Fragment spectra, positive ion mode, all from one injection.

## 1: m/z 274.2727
mass_to_charge: 57.070; RelativeIntensity: 13; ion: C4H9+
mass_to_charge: 70.066; RelativeIntensity: 6; ion: C4H8N+
mass_to_charge: 71.092; RelativeIntensity: 5
mass_to_charge: 88.076; RelativeIntensity: 6; ion: C4H10NO+
mass_to_charge: 106.086; RelativeIntensity: 5; ion: C4H12NO2+
mass_to_charge: 119.014; RelativeIntensity: 3
mass_to_charge: 120.091; RelativeIntensity: 2
mass_to_charge: 215.032; RelativeIntensity: 3
mass_to_charge: 256.263; RelativeIntensity: 4; ion: C16H34NO+ loss of H2O
mass_to_charge: 274.273; RelativeIntensity: 100; ion: C16H36NO2+ precursor
ID: C16H36NO2+; most likely C16H35NO2 as [M+H]+. No structure assigned. Eluted at 728 s.
Structure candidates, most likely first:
  Lauryldiethanolamine, CCCCCCCCCCCCN(CCO)CCO as [M+H]+, p=39%
  Palmitic acid, CCCCCCCCCCCCCCCC(=O)O as [M+NH4]+, p=5%
  not listed, p=56%

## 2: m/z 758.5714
mass_to_charge: 115.961; RelativeIntensity: 5
mass_to_charge: 125.002; RelativeIntensity: 6
mass_to_charge: 166.063; RelativeIntensity: 5; ion: C5H13NO3P+
mass_to_charge: 184.073; RelativeIntensity: 100; ion: C5H15NO4P+
mass_to_charge: 185.067; RelativeIntensity: 5
mass_to_charge: 185.088; RelativeIntensity: 6
mass_to_charge: 575.696; RelativeIntensity: 5
mass_to_charge: 758.578; RelativeIntensity: 24
ID: phosphatidylcholine; PC 34:2; C42H80NO8P; [M+H]+. Eluted at 1034 s.

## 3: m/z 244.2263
mass_to_charge: 57.070; RelativeIntensity: 20; ion: C4H9+
mass_to_charge: 62.060; RelativeIntensity: 100; ion: C2H8NO+
mass_to_charge: 71.086; RelativeIntensity: 15; ion: C5H11+
mass_to_charge: 85.100; RelativeIntensity: 5
mass_to_charge: 109.102; RelativeIntensity: 5; ion: C8H13+
mass_to_charge: 226.213; RelativeIntensity: 7
mass_to_charge: 227.199; RelativeIntensity: 6; ion: C14H27O2+ loss of NH3
ID: N-lauroylethanolamine, C14H29NO2, [M+H]+, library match (level 2). SMILES CCCCCCCCCCCC(=O)NCCO Chain isomers are possible. Eluted at 1000 s.

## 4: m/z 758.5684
mass_to_charge: 71.071; RelativeIntensity: 5
mass_to_charge: 184.073; RelativeIntensity: 100; ion: C5H15NO4P+
mass_to_charge: 185.088; RelativeIntensity: 9
mass_to_charge: 379.913; RelativeIntensity: 4
mass_to_charge: 501.750; RelativeIntensity: 7
mass_to_charge: 575.498; RelativeIntensity: 5
mass_to_charge: 743.562; RelativeIntensity: 4
mass_to_charge: 758.569; RelativeIntensity: 23; ion: C42H81NO8P+ precursor
ID: Level 3: PC 34:2 | C42H80NO8P | [M+H]+. Sum composition; the individual chains are not resolved. Eluted at 1033 s.

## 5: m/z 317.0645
mass_to_charge: 110.037; RelativeIntensity: 6
mass_to_charge: 137.022; RelativeIntensity: 21; ion: C7H5O3+
mass_to_charge: 153.018; RelativeIntensity: 9; ion: C7H5O4+
mass_to_charge: 228.040; RelativeIntensity: 19
mass_to_charge: 229.053; RelativeIntensity: 11
mass_to_charge: 245.043; RelativeIntensity: 11; ion: C13H9O5+ loss of C3H4O2
mass_to_charge: 285.042; RelativeIntensity: 6
mass_to_charge: 301.033; RelativeIntensity: 28; ion: C15H9O7+ loss of CH4
mass_to_charge: 302.041; RelativeIntensity: 43
mass_to_charge: 317.065; RelativeIntensity: 100; ion: C16H13O7+ precursor
ID: C16H12O7, [M+H]+: 3-O-methylquercetin or an isomer (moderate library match). c12c(O)cc(O)cc1oc(-c1ccc(O)c(O)c1)c(OC)c2=O Ambiguous: Azaleatin (COc1cc(O)cc2oc(-c3ccc(O)c(O)c3)c(O)c(=O)c12) fits too. Eluted at 624 s.

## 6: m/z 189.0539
mass_to_charge: 65.039; RelativeIntensity: 17; ion: C5H5+
mass_to_charge: 89.039; RelativeIntensity: 26; ion: C7H5+
mass_to_charge: 102.046; RelativeIntensity: 22
mass_to_charge: 115.054; RelativeIntensity: 75; ion: C9H7+ loss of C2H2O3
mass_to_charge: 121.028; RelativeIntensity: 100; ion: C7H5O2+ loss of C4H4O
mass_to_charge: 133.064; RelativeIntensity: 23; ion: C9H9O+ loss of C2O2
mass_to_charge: 161.059; RelativeIntensity: 83; ion: C10H9O2+ loss of CO
mass_to_charge: 162.065; RelativeIntensity: 17
mass_to_charge: 176.046; RelativeIntensity: 33
mass_to_charge: 189.054; RelativeIntensity: 93; ion: C11H9O3+ precursor
ID: The ion is C11H9O3+. Eluted at 544 s.

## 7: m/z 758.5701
mass_to_charge: 86.095; RelativeIntensity: 6; ion: C5H12N+
mass_to_charge: 98.983; RelativeIntensity: 9; ion: H4O4P+
mass_to_charge: 124.959; RelativeIntensity: 11
mass_to_charge: 125.001; RelativeIntensity: 7
mass_to_charge: 184.073; RelativeIntensity: 100; ion: C5H15NO4P+
mass_to_charge: 185.084; RelativeIntensity: 7
mass_to_charge: 237.220; RelativeIntensity: 5; ion: C16H29O+
mass_to_charge: 565.007; RelativeIntensity: 11
mass_to_charge: 687.844; RelativeIntensity: 6
mass_to_charge: 758.566; RelativeIntensity: 21; ion: C42H81NO8P+ precursor
ID: PC 34:2, C42H80NO8P, [M+H]+; phosphatidylcholine by its class-specific fragments. Eluted at 1012 s.

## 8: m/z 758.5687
mass_to_charge: 86.093; RelativeIntensity: 5
mass_to_charge: 124.999; RelativeIntensity: 4; ion: C2H6O4P+
mass_to_charge: 184.074; RelativeIntensity: 100; ion: C5H15NO4P+
mass_to_charge: 185.079; RelativeIntensity: 16
mass_to_charge: 186.119; RelativeIntensity: 7
mass_to_charge: 758.570; RelativeIntensity: 11; ion: C42H81NO8P+ precursor
ID: Lipid: PC 34:2 (C42H80NO8P, [M+H]+). Eluted at 1043 s.

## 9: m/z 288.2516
mass_to_charge: 58.980; RelativeIntensity: 7
mass_to_charge: 70.065; RelativeIntensity: 20; ion: C4H8N+
mass_to_charge: 71.939; RelativeIntensity: 11
mass_to_charge: 85.029; RelativeIntensity: 6
mass_to_charge: 85.104; RelativeIntensity: 6
mass_to_charge: 88.076; RelativeIntensity: 86; ion: C4H10NO+
mass_to_charge: 106.086; RelativeIntensity: 100; ion: C4H12NO2+
mass_to_charge: 227.199; RelativeIntensity: 12; ion: C14H27O2+ loss of C2H7NO
mass_to_charge: 248.885; RelativeIntensity: 6
mass_to_charge: 270.243; RelativeIntensity: 6; ion: C16H32NO2+ loss of H2O
ID: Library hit: Lauryl diethanolamide; C16H33NO3; [M+H]+; C(CCCCCCCCC)CC(=O)N(CCO)CCO. Branching and double-bond position are not determined by this spectrum. Belongs to Fatty Acyls. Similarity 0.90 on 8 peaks. Eluted at 975 s.

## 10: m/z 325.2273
mass_to_charge: 58.058; RelativeIntensity: 6
mass_to_charge: 84.081; RelativeIntensity: 9; ion: C5H10N+
mass_to_charge: 86.071; RelativeIntensity: 7
mass_to_charge: 86.096; RelativeIntensity: 100; ion: C5H12N+
mass_to_charge: 91.054; RelativeIntensity: 91; ion: C7H7+ benzyl/tropylium
mass_to_charge: 91.079; RelativeIntensity: 5
mass_to_charge: 92.056; RelativeIntensity: 8
mass_to_charge: 120.080; RelativeIntensity: 6
mass_to_charge: 233.166; RelativeIntensity: 31; ion: C14H21N2O+ loss of C7H8
mass_to_charge: 325.227; RelativeIntensity: 14; ion: C21H29N2O+ precursor
ID: Putatively Denatonium (C21H29N2O, [M]+): CC[N+](CC)(CC(=O)Nc1c(C)cccc1C)Cc1ccccc1. Class: Organic acids and derivatives > Carboxylic acids and derivatives. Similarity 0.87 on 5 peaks. Eluted at 551 s.

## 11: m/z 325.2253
mass_to_charge: 84.082; RelativeIntensity: 13; ion: C5H10N+
mass_to_charge: 86.096; RelativeIntensity: 63; ion: C5H12N+
mass_to_charge: 91.054; RelativeIntensity: 100; ion: C7H7+
mass_to_charge: 92.058; RelativeIntensity: 7
mass_to_charge: 133.092; RelativeIntensity: 4
mass_to_charge: 233.166; RelativeIntensity: 14; ion: C14H21N2O+ loss of C7H8
mass_to_charge: 325.227; RelativeIntensity: 22; ion: C21H29N2O+ precursor
ID: Denatonium, CC[N+](CC)(CC(=O)Nc1c(C)cccc1C)Cc1ccccc1 or a close isomer (C21H29N2O, [M]+). Eluted at 551 s.
Structure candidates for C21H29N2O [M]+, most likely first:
  Denatonium, CC[N+](CC)(CC(=O)Nc1c(C)cccc1C)Cc1ccccc1, p=44%
  not listed, p=56%

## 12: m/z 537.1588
mass_to_charge: 219.940; RelativeIntensity: 5
mass_to_charge: 342.072; RelativeIntensity: 15
mass_to_charge: 343.076; RelativeIntensity: 7
mass_to_charge: 345.060; RelativeIntensity: 80; ion: C17H13O8+
mass_to_charge: 346.067; RelativeIntensity: 6
mass_to_charge: 360.083; RelativeIntensity: 21
mass_to_charge: 375.107; RelativeIntensity: 100; ion: C19H19O8+
mass_to_charge: 376.109; RelativeIntensity: 22
mass_to_charge: 377.112; RelativeIntensity: 11
mass_to_charge: 492.274; RelativeIntensity: 5
ID: C25H29O13+; most likely C25H28O13 as [M+H]+. No structure assigned. Eluted at 595 s.

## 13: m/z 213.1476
mass_to_charge: 55.053; RelativeIntensity: 17; ion: C4H7+
mass_to_charge: 57.070; RelativeIntensity: 21; ion: C4H9+
mass_to_charge: 69.069; RelativeIntensity: 13; ion: C5H9+
mass_to_charge: 109.064; RelativeIntensity: 13; ion: C7H9O+
mass_to_charge: 111.044; RelativeIntensity: 100; ion: C6H7O2+
mass_to_charge: 125.059; RelativeIntensity: 37; ion: C7H9O2+ loss of C5H12O
mass_to_charge: 135.078; RelativeIntensity: 20
mass_to_charge: 135.118; RelativeIntensity: 14
mass_to_charge: 145.101; RelativeIntensity: 17; ion: C11H13+ loss of CH8O3
mass_to_charge: 163.112; RelativeIntensity: 17; ion: C11H15O+ loss of CH6O2
ID: The ion is C12H21O3+. Eluted at 1003 s.

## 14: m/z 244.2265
mass_to_charge: 57.069; RelativeIntensity: 25; ion: C4H9+
mass_to_charge: 62.060; RelativeIntensity: 100; ion: C2H8NO+
mass_to_charge: 62.072; RelativeIntensity: 19
mass_to_charge: 78.933; RelativeIntensity: 12
mass_to_charge: 81.073; RelativeIntensity: 10
mass_to_charge: 83.086; RelativeIntensity: 15; ion: C6H11+
mass_to_charge: 85.101; RelativeIntensity: 14; ion: C6H13+
mass_to_charge: 95.086; RelativeIntensity: 14; ion: C7H11+
mass_to_charge: 123.119; RelativeIntensity: 8
mass_to_charge: 125.960; RelativeIntensity: 6
ID: N-acylethanolamine; NAE 12:0; C14H29NO2; [M+H]+. Eluted at 998 s.

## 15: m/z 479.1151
mass_to_charge: 73.029; RelativeIntensity: 14; ion: C3H5O2+
mass_to_charge: 141.017; RelativeIntensity: 9; ion: C6H5O4+
mass_to_charge: 247.055; RelativeIntensity: 8
mass_to_charge: 274.046; RelativeIntensity: 8
mass_to_charge: 281.074; RelativeIntensity: 8
mass_to_charge: 302.042; RelativeIntensity: 60
mass_to_charge: 303.048; RelativeIntensity: 21; ion: C15H11O7+
mass_to_charge: 304.049; RelativeIntensity: 13
mass_to_charge: 317.066; RelativeIntensity: 100; ion: C16H13O7+
mass_to_charge: 479.120; RelativeIntensity: 21; ion: C22H23O12+ precursor
ID: The ion is C22H23O12+. Class: Flavonoids. Eluted at 553 s.

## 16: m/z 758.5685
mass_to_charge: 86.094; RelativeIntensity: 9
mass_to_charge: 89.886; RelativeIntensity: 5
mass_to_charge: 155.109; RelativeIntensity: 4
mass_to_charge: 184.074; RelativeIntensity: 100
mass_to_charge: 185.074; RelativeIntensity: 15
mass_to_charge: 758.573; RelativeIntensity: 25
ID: Fragments are those of a phosphatidylcholine. Mass fits PC 34:2, C42H80NO8P, as [M+H]+. Eluted at 1038 s.

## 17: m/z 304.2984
mass_to_charge: 58.065; RelativeIntensity: 19; ion: C3H8N+
mass_to_charge: 60.046; RelativeIntensity: 6
mass_to_charge: 81.069; RelativeIntensity: 12; ion: C6H9+
mass_to_charge: 91.054; RelativeIntensity: 100; ion: C7H7+
mass_to_charge: 92.059; RelativeIntensity: 6
mass_to_charge: 97.102; RelativeIntensity: 6; ion: C7H13+
mass_to_charge: 113.061; RelativeIntensity: 6
mass_to_charge: 131.971; RelativeIntensity: 8
mass_to_charge: 212.237; RelativeIntensity: 15; ion: C14H30N+ loss of C7H8
mass_to_charge: 304.299; RelativeIntensity: 46; ion: C21H38N+ precursor
ID: Benzododecinium, CCCCCCCCCCCC[N+](C)(C)Cc1ccccc1 or a close isomer (C21H38N, [M]+). Class: Benzene and substituted derivatives. Eluted at 916 s.
Structure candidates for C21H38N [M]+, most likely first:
  Benzododecinium, CCCCCCCCCCCC[N+](C)(C)Cc1ccccc1, p=92%
  not listed, p=8%

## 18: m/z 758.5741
mass_to_charge: 86.100; RelativeIntensity: 4
mass_to_charge: 136.878; RelativeIntensity: 6
mass_to_charge: 183.963; RelativeIntensity: 4; ion: C2H3NO7P+
mass_to_charge: 184.073; RelativeIntensity: 100; ion: C5H15NO4P+
mass_to_charge: 185.075; RelativeIntensity: 9
mass_to_charge: 311.264; RelativeIntensity: 4
mass_to_charge: 423.418; RelativeIntensity: 5; ion: C28H55O2+
mass_to_charge: 758.574; RelativeIntensity: 12; ion: C42H81NO8P+ precursor
ID: C42H81NO8P+; most likely C42H80NO8P as [M+H]+. No structure assigned. Class: Glycerophospholipids. Eluted at 1037 s.

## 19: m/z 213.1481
mass_to_charge: 55.054; RelativeIntensity: 22; ion: C4H7+
mass_to_charge: 57.070; RelativeIntensity: 29; ion: C4H9+
mass_to_charge: 85.066; RelativeIntensity: 17
mass_to_charge: 91.053; RelativeIntensity: 13; ion: C7H7+
mass_to_charge: 93.069; RelativeIntensity: 20; ion: C7H9+
mass_to_charge: 109.065; RelativeIntensity: 20; ion: C7H9O+
mass_to_charge: 111.045; RelativeIntensity: 100; ion: C6H7O2+
mass_to_charge: 121.066; RelativeIntensity: 14
mass_to_charge: 125.059; RelativeIntensity: 16; ion: C7H9O2+ loss of C5H12O
mass_to_charge: 135.116; RelativeIntensity: 15; ion: C10H15+ loss of C2H6O3
ID: C12H21O3+; most likely C12H20O3 as [M+H]+. No structure assigned. Eluted at 1001 s.

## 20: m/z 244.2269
mass_to_charge: 45.053; RelativeIntensity: 8
mass_to_charge: 51.044; RelativeIntensity: 7
mass_to_charge: 55.053; RelativeIntensity: 7; ion: C4H7+
mass_to_charge: 57.070; RelativeIntensity: 16; ion: C4H9+
mass_to_charge: 62.061; RelativeIntensity: 100; ion: C2H8NO+
mass_to_charge: 71.085; RelativeIntensity: 11; ion: C5H11+
mass_to_charge: 78.055; RelativeIntensity: 9; ion: C2H8NO2+
mass_to_charge: 81.068; RelativeIntensity: 7
mass_to_charge: 95.085; RelativeIntensity: 8; ion: C7H11+
mass_to_charge: 152.048; RelativeIntensity: 8
ID: Level 3: NAE 12:0 | C14H29NO2 | [M+H]+. Eluted at 998 s.

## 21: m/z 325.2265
mass_to_charge: 84.080; RelativeIntensity: 9; ion: C5H10N+
mass_to_charge: 86.096; RelativeIntensity: 54; ion: C5H12N+
mass_to_charge: 86.112; RelativeIntensity: 7
mass_to_charge: 87.100; RelativeIntensity: 11
mass_to_charge: 91.054; RelativeIntensity: 100; ion: C7H7+
mass_to_charge: 92.059; RelativeIntensity: 9
mass_to_charge: 154.066; RelativeIntensity: 4
mass_to_charge: 233.164; RelativeIntensity: 34; ion: C14H21N2O+ loss of C7H8
mass_to_charge: 325.224; RelativeIntensity: 14; ion: C21H29N2O+ precursor
ID: [M]+ of C21H29N2O. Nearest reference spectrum Denatonium, CC[N+](CC)(CC(=O)Nc1c(C)cccc1C)Cc1ccccc1; the fit is partial, so an isomer is as likely. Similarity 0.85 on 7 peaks. Eluted at 549 s.

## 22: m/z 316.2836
mass_to_charge: 55.055; RelativeIntensity: 16; ion: C4H7+
mass_to_charge: 56.049; RelativeIntensity: 14; ion: C3H6N+
mass_to_charge: 60.045; RelativeIntensity: 100; ion: C2H6NO+
mass_to_charge: 67.054; RelativeIntensity: 13; ion: C5H7+
mass_to_charge: 81.070; RelativeIntensity: 11; ion: C6H9+
mass_to_charge: 91.054; RelativeIntensity: 13; ion: C7H7+
mass_to_charge: 95.084; RelativeIntensity: 11; ion: C7H11+
mass_to_charge: 280.265; RelativeIntensity: 15; ion: C18H34NO+ loss of 2 H2O
mass_to_charge: 298.286; RelativeIntensity: 13
mass_to_charge: 299.281; RelativeIntensity: 13
ID: C18H38NO3+; most likely C18H37NO3 as [M+H]+. No structure assigned. Eluted at 817 s.

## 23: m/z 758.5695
mass_to_charge: 86.094; RelativeIntensity: 12
mass_to_charge: 184.072; RelativeIntensity: 100; ion: C5H15NO4P+
mass_to_charge: 184.106; RelativeIntensity: 5
mass_to_charge: 225.041; RelativeIntensity: 5
mass_to_charge: 409.048; RelativeIntensity: 5
mass_to_charge: 451.142; RelativeIntensity: 8
mass_to_charge: 455.033; RelativeIntensity: 6
mass_to_charge: 689.826; RelativeIntensity: 7
ID: PC 34:2, C42H80NO8P, [M+H]+; phosphatidylcholine by its class-specific fragments. Sum composition; the individual chains are not resolved. Eluted at 1010 s.

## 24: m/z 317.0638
mass_to_charge: 108.021; RelativeIntensity: 13
mass_to_charge: 110.035; RelativeIntensity: 13
mass_to_charge: 136.013; RelativeIntensity: 14
mass_to_charge: 137.026; RelativeIntensity: 26
mass_to_charge: 229.048; RelativeIntensity: 12; ion: C13H9O4+ loss of C3H4O3
mass_to_charge: 245.045; RelativeIntensity: 18; ion: C13H9O5+ loss of C3H4O2
mass_to_charge: 301.035; RelativeIntensity: 27; ion: C15H9O7+ loss of CH4
mass_to_charge: 302.041; RelativeIntensity: 39
mass_to_charge: 303.045; RelativeIntensity: 12
mass_to_charge: 317.066; RelativeIntensity: 100; ion: C16H13O7+ precursor
ID: The ion is C16H13O7+. Eluted at 623 s.

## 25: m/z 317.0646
mass_to_charge: 110.037; RelativeIntensity: 12
mass_to_charge: 129.063; RelativeIntensity: 12
mass_to_charge: 137.022; RelativeIntensity: 30; ion: C7H5O3+
mass_to_charge: 150.032; RelativeIntensity: 14
mass_to_charge: 200.046; RelativeIntensity: 18
mass_to_charge: 228.043; RelativeIntensity: 27
mass_to_charge: 263.332; RelativeIntensity: 13
mass_to_charge: 301.035; RelativeIntensity: 50; ion: C15H9O7+ loss of CH4
mass_to_charge: 302.042; RelativeIntensity: 37
mass_to_charge: 317.067; RelativeIntensity: 100; ion: C16H13O7+ precursor
ID: The ion is C16H13O7+. Class: Flavonoids. Eluted at 623 s.

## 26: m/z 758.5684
mass_to_charge: 109.106; RelativeIntensity: 5
mass_to_charge: 123.112; RelativeIntensity: 5
mass_to_charge: 184.073; RelativeIntensity: 100; ion: C5H15NO4P+
mass_to_charge: 185.076; RelativeIntensity: 11
mass_to_charge: 348.127; RelativeIntensity: 5
mass_to_charge: 432.861; RelativeIntensity: 5
mass_to_charge: 588.039; RelativeIntensity: 5
mass_to_charge: 758.574; RelativeIntensity: 16; ion: C42H81NO8P+ precursor
ID: Fragments are those of a phosphatidylcholine. Mass fits PC 34:2, C42H80NO8P, as [M+H]+. Eluted at 1018 s.

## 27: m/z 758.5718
mass_to_charge: 80.896; RelativeIntensity: 5
mass_to_charge: 184.073; RelativeIntensity: 100; ion: C5H15NO4P+
mass_to_charge: 185.077; RelativeIntensity: 14
mass_to_charge: 758.578; RelativeIntensity: 13
ID: Lipid: PC 34:2 (C42H80NO8P, [M+H]+). Eluted at 1036 s.

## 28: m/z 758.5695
mass_to_charge: 68.015; RelativeIntensity: 5
mass_to_charge: 86.097; RelativeIntensity: 16; ion: C5H12N+
mass_to_charge: 125.003; RelativeIntensity: 7
mass_to_charge: 184.073; RelativeIntensity: 100; ion: C5H15NO4P+
mass_to_charge: 335.163; RelativeIntensity: 7
mass_to_charge: 477.263; RelativeIntensity: 7; ion: C23H42O8P+
mass_to_charge: 758.570; RelativeIntensity: 27; ion: C42H81NO8P+ precursor
ID: Fragments are those of a phosphatidylcholine. Mass fits PC 34:2, C42H80NO8P, as [M+H]+. Eluted at 1015 s.

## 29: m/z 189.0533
mass_to_charge: 65.038; RelativeIntensity: 15; ion: C5H5+
mass_to_charge: 89.038; RelativeIntensity: 37; ion: C7H5+
mass_to_charge: 93.032; RelativeIntensity: 17
mass_to_charge: 115.054; RelativeIntensity: 56; ion: C9H7+ loss of C2H2O3
mass_to_charge: 121.029; RelativeIntensity: 68; ion: C7H5O2+ loss of C4H4O
mass_to_charge: 122.031; RelativeIntensity: 19
mass_to_charge: 133.064; RelativeIntensity: 27; ion: C9H9O+ loss of C2O2
mass_to_charge: 161.060; RelativeIntensity: 100; ion: C10H9O2+ loss of CO
mass_to_charge: 176.051; RelativeIntensity: 16
mass_to_charge: 189.055; RelativeIntensity: 97; ion: C11H9O3+ precursor
ID: The ion is C11H9O3+. Eluted at 543 s.

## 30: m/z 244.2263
mass_to_charge: 57.069; RelativeIntensity: 20; ion: C4H9+
mass_to_charge: 62.060; RelativeIntensity: 100; ion: C2H8NO+
mass_to_charge: 63.066; RelativeIntensity: 7
mass_to_charge: 79.064; RelativeIntensity: 5
mass_to_charge: 95.085; RelativeIntensity: 12; ion: C7H11+
mass_to_charge: 101.059; RelativeIntensity: 6; ion: C5H9O2+
mass_to_charge: 148.977; RelativeIntensity: 6
mass_to_charge: 226.216; RelativeIntensity: 6; ion: C14H28NO+ loss of H2O
ID: Level 3: NAE 12:0 | C14H29NO2 | [M+H]+. Eluted at 998 s.

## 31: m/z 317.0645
mass_to_charge: 131.049; RelativeIntensity: 8
mass_to_charge: 137.024; RelativeIntensity: 14; ion: C7H5O3+
mass_to_charge: 153.022; RelativeIntensity: 9
mass_to_charge: 200.050; RelativeIntensity: 7
mass_to_charge: 228.040; RelativeIntensity: 19
mass_to_charge: 273.039; RelativeIntensity: 12; ion: C14H9O6+ loss of C2H4O
mass_to_charge: 274.047; RelativeIntensity: 7
mass_to_charge: 301.034; RelativeIntensity: 32; ion: C15H9O7+ loss of CH4
mass_to_charge: 302.040; RelativeIntensity: 53
mass_to_charge: 317.066; RelativeIntensity: 100; ion: C16H13O7+ precursor
ID: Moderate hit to 3-O-methylquercetin, o1c(-c2ccc(O)c(O)c2)c(OC)c(=O)c2c(O)cc(O)cc12; C16H12O7 as [M+H]+. The formula is firmer than the structure. Could also be Azaleatin (COc1cc(O)cc2oc(-c3ccc(O)c(O)c3)c(O)c(=O)c12). Eluted at 624 s.

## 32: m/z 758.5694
mass_to_charge: 82.971; RelativeIntensity: 7
mass_to_charge: 86.095; RelativeIntensity: 12; ion: C5H12N+
mass_to_charge: 183.984; RelativeIntensity: 5
mass_to_charge: 184.073; RelativeIntensity: 100; ion: C5H15NO4P+
mass_to_charge: 184.101; RelativeIntensity: 5
mass_to_charge: 185.075; RelativeIntensity: 12
mass_to_charge: 185.099; RelativeIntensity: 6
mass_to_charge: 186.077; RelativeIntensity: 5
mass_to_charge: 511.028; RelativeIntensity: 6
mass_to_charge: 758.572; RelativeIntensity: 19; ion: C42H81NO8P+ precursor
ID: PC 34:2, C42H80NO8P, [M+H]+; phosphatidylcholine by its class-specific fragments. Eluted at 1044 s.

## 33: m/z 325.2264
mass_to_charge: 84.082; RelativeIntensity: 13
mass_to_charge: 86.097; RelativeIntensity: 100; ion: C5H12N+
mass_to_charge: 91.054; RelativeIntensity: 85; ion: C7H7+ benzyl/tropylium
mass_to_charge: 92.059; RelativeIntensity: 8
mass_to_charge: 233.166; RelativeIntensity: 34; ion: C14H21N2O+ loss of C7H8
mass_to_charge: 234.170; RelativeIntensity: 9
mass_to_charge: 325.225; RelativeIntensity: 17; ion: C21H29N2O+ precursor
ID: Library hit: Denatonium; C21H29N2O; [M]+; CC[N+](CC)(CC(=O)Nc1c(C)cccc1C)Cc1ccccc1. Compound class: Organic acids and derivatives / Carboxylic acids and derivatives. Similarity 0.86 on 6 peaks. Eluted at 550 s.

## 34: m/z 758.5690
mass_to_charge: 54.907; RelativeIntensity: 6
mass_to_charge: 79.093; RelativeIntensity: 6
mass_to_charge: 124.998; RelativeIntensity: 7; ion: C2H6O4P+
mass_to_charge: 166.093; RelativeIntensity: 5
mass_to_charge: 184.073; RelativeIntensity: 100; ion: C5H15NO4P+
mass_to_charge: 184.114; RelativeIntensity: 5
mass_to_charge: 185.076; RelativeIntensity: 19
mass_to_charge: 195.064; RelativeIntensity: 5; ion: C10H11O4+
mass_to_charge: 374.834; RelativeIntensity: 6
mass_to_charge: 758.567; RelativeIntensity: 23; ion: C42H81NO8P+ precursor
ID: PC 34:2, C42H80NO8P, [M+H]+; phosphatidylcholine by its class-specific fragments. Eluted at 1020 s.

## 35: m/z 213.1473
mass_to_charge: 55.054; RelativeIntensity: 24; ion: C4H7+
mass_to_charge: 57.070; RelativeIntensity: 32; ion: C4H9+
mass_to_charge: 95.086; RelativeIntensity: 12; ion: C7H11+
mass_to_charge: 97.063; RelativeIntensity: 15; ion: C6H9O+
mass_to_charge: 105.069; RelativeIntensity: 14; ion: C8H9+
mass_to_charge: 107.086; RelativeIntensity: 24; ion: C8H11+
mass_to_charge: 111.044; RelativeIntensity: 100; ion: C6H7O2+
mass_to_charge: 125.060; RelativeIntensity: 44; ion: C7H9O2+ loss of C5H12O
mass_to_charge: 135.117; RelativeIntensity: 22; ion: C10H15+ loss of C2H6O3
mass_to_charge: 181.123; RelativeIntensity: 19; ion: C11H17O2+ loss of CH4O
ID: The ion is C12H21O3+. Eluted at 1003 s.

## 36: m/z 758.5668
mass_to_charge: 86.096; RelativeIntensity: 9; ion: C5H12N+
mass_to_charge: 124.998; RelativeIntensity: 10
mass_to_charge: 133.078; RelativeIntensity: 8
mass_to_charge: 183.965; RelativeIntensity: 13; ion: C2H3NO7P+
mass_to_charge: 184.073; RelativeIntensity: 100; ion: C5H15NO4P+
mass_to_charge: 185.074; RelativeIntensity: 23
mass_to_charge: 185.090; RelativeIntensity: 12
mass_to_charge: 185.216; RelativeIntensity: 5
mass_to_charge: 548.620; RelativeIntensity: 4
mass_to_charge: 758.571; RelativeIntensity: 17; ion: C42H81NO8P+ precursor
ID: phosphatidylcholine; PC 34:2; C42H80NO8P; [M+H]+. Eluted at 1016 s.

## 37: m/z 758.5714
mass_to_charge: 71.074; RelativeIntensity: 5
mass_to_charge: 86.097; RelativeIntensity: 6; ion: C5H12N+
mass_to_charge: 184.073; RelativeIntensity: 100; ion: C5H15NO4P+
mass_to_charge: 184.111; RelativeIntensity: 6; ion: C13H14N+
mass_to_charge: 187.081; RelativeIntensity: 5
mass_to_charge: 265.256; RelativeIntensity: 5
mass_to_charge: 429.949; RelativeIntensity: 6
mass_to_charge: 545.915; RelativeIntensity: 5
mass_to_charge: 758.568; RelativeIntensity: 11; ion: C42H81NO8P+ precursor
ID: Fragments are those of a phosphatidylcholine. Mass fits PC 34:2, C42H80NO8P, as [M+H]+. Eluted at 1031 s.

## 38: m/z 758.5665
mass_to_charge: 104.107; RelativeIntensity: 5; ion: C5H14NO+
mass_to_charge: 183.992; RelativeIntensity: 5
mass_to_charge: 184.073; RelativeIntensity: 100; ion: C5H15NO4P+
mass_to_charge: 185.073; RelativeIntensity: 4
mass_to_charge: 273.000; RelativeIntensity: 4
mass_to_charge: 713.007; RelativeIntensity: 4
mass_to_charge: 758.569; RelativeIntensity: 12; ion: C42H81NO8P+ precursor
ID: Level 3: PC 34:2 | C42H80NO8P | [M+H]+. Eluted at 1038 s.

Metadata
Organism: Nepenthes x ventrata
MS platform: Bruker Daltonics maXis series
Material: pitcher tissue
Extract: polar (methanol buffer)
Time: 72 h
Treatment: fed Drosophila melanogaster
Method: concentrated injection, positive mode
Project: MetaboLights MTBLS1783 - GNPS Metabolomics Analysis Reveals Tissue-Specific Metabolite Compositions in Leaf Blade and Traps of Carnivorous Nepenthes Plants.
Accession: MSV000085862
